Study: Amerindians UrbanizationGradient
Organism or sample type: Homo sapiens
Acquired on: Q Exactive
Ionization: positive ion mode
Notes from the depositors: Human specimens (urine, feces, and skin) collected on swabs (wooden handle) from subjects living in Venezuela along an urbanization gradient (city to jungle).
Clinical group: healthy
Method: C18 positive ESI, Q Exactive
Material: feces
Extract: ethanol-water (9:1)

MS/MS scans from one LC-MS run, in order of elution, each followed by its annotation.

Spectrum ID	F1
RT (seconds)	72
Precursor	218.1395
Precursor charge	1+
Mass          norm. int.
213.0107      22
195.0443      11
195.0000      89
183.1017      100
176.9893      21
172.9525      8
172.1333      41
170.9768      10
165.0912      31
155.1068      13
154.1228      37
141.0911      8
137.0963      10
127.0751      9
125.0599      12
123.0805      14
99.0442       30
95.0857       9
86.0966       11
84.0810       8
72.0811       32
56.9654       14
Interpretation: Composition C10H20NO4+; not identified further.
Peak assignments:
95.0857: C7H11+ loss of C3H9NO4
99.0442: C5H7O2+ loss of C5H13NO2
123.0805: C8H11O+ loss of C2H9NO3
125.0599: C7H9O2+ loss of C3H11NO2
127.0751: C7H11O2+ loss of C3H9NO2
137.0963: C9H13O+ loss of CH7NO3
141.0911: C8H13O2+ loss of C2H7NO2
154.1228: C9H16NO+ loss of CH2O2 + H2O
155.1068: C9H15O2+ loss of CH5NO2
165.0912: C10H13O2+ loss of 2 H2O + NH3
172.1333: C9H18NO2+ loss of CH2O2
183.1017: C10H15O3+ loss of H2O + NH3

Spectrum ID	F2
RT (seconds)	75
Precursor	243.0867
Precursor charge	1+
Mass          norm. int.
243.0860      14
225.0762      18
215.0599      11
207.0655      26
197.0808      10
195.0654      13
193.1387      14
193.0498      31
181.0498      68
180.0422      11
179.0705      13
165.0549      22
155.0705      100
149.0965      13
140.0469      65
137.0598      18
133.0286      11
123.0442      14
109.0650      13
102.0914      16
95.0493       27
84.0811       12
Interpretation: Formula C11H14O6 ([M+H]+), rings plus double bonds: 5. No structure assigned.
Peak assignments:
95.0493: C6H7O+ loss of C5H8O5
109.0650: C7H9O+ loss of C4H6O5
123.0442: C7H7O2+ loss of C4H8O4
133.0286: C8H5O2+ loss of C3H10O4
137.0598: C8H9O2+ loss of C3H6O4
140.0469: C7H8O3+•
155.0705: C8H11O3+ loss of C3H4O3
165.0549: C9H9O3+ loss of C2H6O3
179.0705: C10H11O3+ loss of CH2O2 + H2O
180.0422: C9H8O4+•
181.0498: C9H9O4+ loss of C2H6O2
193.0498: C10H9O4+ loss of CH6O2
195.0654: C10H11O4+ loss of CH4O2
197.0808: C10H13O4+ loss of CH2O2
207.0655: C11H11O4+ loss of 2 H2O
225.0762: C11H13O5+ loss of H2O
243.0860: C11H15O6+ precursor

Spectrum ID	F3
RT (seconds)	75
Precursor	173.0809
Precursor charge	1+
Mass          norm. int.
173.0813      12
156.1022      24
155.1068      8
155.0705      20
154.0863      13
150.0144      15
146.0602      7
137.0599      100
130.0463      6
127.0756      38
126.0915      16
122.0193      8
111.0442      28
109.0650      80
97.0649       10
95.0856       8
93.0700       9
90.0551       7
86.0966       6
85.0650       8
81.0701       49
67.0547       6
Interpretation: Composition C8H13O4+; not identified further.
Peak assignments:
67.0547: C5H7+ loss of C3H6O4
81.0701: C6H9+ loss of C2H4O4
85.0650: C5H9O+ loss of C3H4O3
93.0700: C7H9+ loss of CH4O4
95.0856: C7H11+ loss of CH2O4
97.0649: C6H9O+ loss of C2H4O3
109.0650: C7H9O+ loss of CH2O2 + H2O
111.0442: C6H7O2+ loss of C2H6O2
127.0756: C7H11O2+ loss of CH2O2
137.0599: C8H9O2+ loss of 2 H2O
155.0705: C8H11O3+ loss of H2O
173.0813: C8H13O4+ precursor

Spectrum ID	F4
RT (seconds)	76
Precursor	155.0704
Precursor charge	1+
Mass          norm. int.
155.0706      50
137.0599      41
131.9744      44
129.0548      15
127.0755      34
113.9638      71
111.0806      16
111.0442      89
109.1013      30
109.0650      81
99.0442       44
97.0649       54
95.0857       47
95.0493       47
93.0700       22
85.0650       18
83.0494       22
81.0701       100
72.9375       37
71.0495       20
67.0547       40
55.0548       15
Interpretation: Composition C8H11O3+; not identified further.
Peak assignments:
55.0548: C4H7+ loss of C4H4O3
67.0547: C5H7+ loss of C3H4O3
71.0495: C4H7O+ loss of C4H4O2
81.0701: C6H9+ loss of C2H2O3
83.0494: C5H7O+ loss of C3H4O2
85.0650: C5H9O+ loss of C3H2O2
93.0700: C7H9+ loss of CH2O3
95.0493: C6H7O+ loss of C2H4O2
97.0649: C6H9O+ loss of C2H2O2
99.0442: C5H7O2+ loss of C3H4O
109.0650: C7H9O+ loss of CH2O2
111.0442: C6H7O2+ loss of C2H4O
111.0806: C7H11O+ loss of CO2
127.0755: C7H11O2+ loss of CO
129.0548: C6H9O3+ loss of C2H2
137.0599: C8H9O2+ loss of H2O
155.0706: C8H11O3+ precursor

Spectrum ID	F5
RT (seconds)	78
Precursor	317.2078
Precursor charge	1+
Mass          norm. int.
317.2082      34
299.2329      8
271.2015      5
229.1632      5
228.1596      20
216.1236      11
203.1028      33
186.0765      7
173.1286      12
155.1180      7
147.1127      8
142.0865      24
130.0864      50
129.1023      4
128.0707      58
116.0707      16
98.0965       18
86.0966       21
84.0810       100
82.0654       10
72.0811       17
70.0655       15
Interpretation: C15H29N2O5+; most likely C15H28N2O5 as [M+H]+. No structure assigned. Likely class: Carboxylic acids and derivatives.
Peak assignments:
70.0655: C4H8N+
72.0811: C4H10N+
82.0654: C5H8N+
84.0810: C5H10N+
86.0966: C5H12N+
98.0965: C6H12N+
116.0707: C5H10NO2+
128.0707: C6H10NO2+ loss of C9H19NO3
129.1023: C6H13N2O+ loss of C9H16O4
130.0864: C6H12NO2+ loss of C9H17NO3
142.0865: C7H12NO2+ loss of C8H17NO3
147.1127: C6H15N2O2+ loss of C9H14O3
155.1180: C8H15N2O+ loss of C7H14O4
173.1286: C8H17N2O2+ loss of C7H12O3
186.0765: C8H12NO4+ loss of C7H17NO
203.1028: C8H15N2O4+ loss of C7H14O
216.1236: C10H18NO4+ loss of C5H11NO
228.1596: C12H22NO3+ loss of C3H7NO2
271.2015: C14H27N2O3+ loss of CH2O2
317.2082: C15H29N2O5+ precursor

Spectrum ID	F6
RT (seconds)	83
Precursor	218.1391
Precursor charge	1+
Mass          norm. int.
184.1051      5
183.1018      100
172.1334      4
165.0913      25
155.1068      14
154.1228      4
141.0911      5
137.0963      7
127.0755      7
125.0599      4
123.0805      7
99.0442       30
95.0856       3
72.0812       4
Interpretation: C10H20NO4+; most likely C10H16O4 as [M+NH4]+. No structure assigned.
Peak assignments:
99.0442: C5H7O2+ loss of C5H13NO2
123.0805: C8H11O+ loss of C2H9NO3
125.0599: C7H9O2+ loss of C3H11NO2
127.0755: C7H11O2+ loss of C3H9NO2
137.0963: C9H13O+ loss of CH7NO3
141.0911: C8H13O2+ loss of C2H7NO2
155.1068: C9H15O2+ loss of CH5NO2
165.0913: C10H13O2+ loss of 2 H2O + NH3
172.1334: C9H18NO2+ loss of CH2O2
183.1018: C10H15O3+ loss of H2O + NH3
Candidates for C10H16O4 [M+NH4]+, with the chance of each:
6,9-dioxo-decanoic acid, CC(=O)CCC(=O)CCCCC(=O)O, p=0.18
other, p=0.82

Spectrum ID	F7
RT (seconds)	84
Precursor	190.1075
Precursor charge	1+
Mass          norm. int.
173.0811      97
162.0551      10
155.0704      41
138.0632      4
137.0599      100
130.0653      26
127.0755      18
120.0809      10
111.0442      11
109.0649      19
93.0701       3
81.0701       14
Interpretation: Composition C8H16NO4+; not identified further.
Peak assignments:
81.0701: C6H9+ loss of C2H7NO4
109.0649: C7H9O+ loss of CH7NO3
111.0442: C6H7O2+ loss of C2H9NO2
127.0755: C7H11O2+ loss of CH5NO2
137.0599: C8H9O2+ loss of 2 H2O + NH3
155.0704: C8H11O3+ loss of H2O + NH3
173.0811: C8H13O4+ loss of NH3

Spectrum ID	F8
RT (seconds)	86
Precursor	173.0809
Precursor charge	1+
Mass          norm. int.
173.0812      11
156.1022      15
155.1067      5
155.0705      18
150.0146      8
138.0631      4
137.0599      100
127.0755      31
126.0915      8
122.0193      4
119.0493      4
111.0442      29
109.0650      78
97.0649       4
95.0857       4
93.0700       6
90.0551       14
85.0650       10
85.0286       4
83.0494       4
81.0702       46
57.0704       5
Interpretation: Composition C8H13O4+; not identified further.
Peak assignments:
57.0704: C4H9+ loss of C4H4O4
81.0702: C6H9+ loss of C2H4O4
83.0494: C5H7O+ loss of C3H6O3
85.0286: C4H5O2+ loss of C4H8O2
85.0650: C5H9O+ loss of C3H4O3
93.0700: C7H9+ loss of CH4O4
97.0649: C6H9O+ loss of C2H4O3
109.0650: C7H9O+ loss of CH2O2 + H2O
111.0442: C6H7O2+ loss of C2H6O2
119.0493: C8H7O+ loss of 3 H2O
127.0755: C7H11O2+ loss of CH2O2
137.0599: C8H9O2+ loss of 2 H2O
155.0705: C8H11O3+ loss of H2O
173.0812: C8H13O4+ precursor
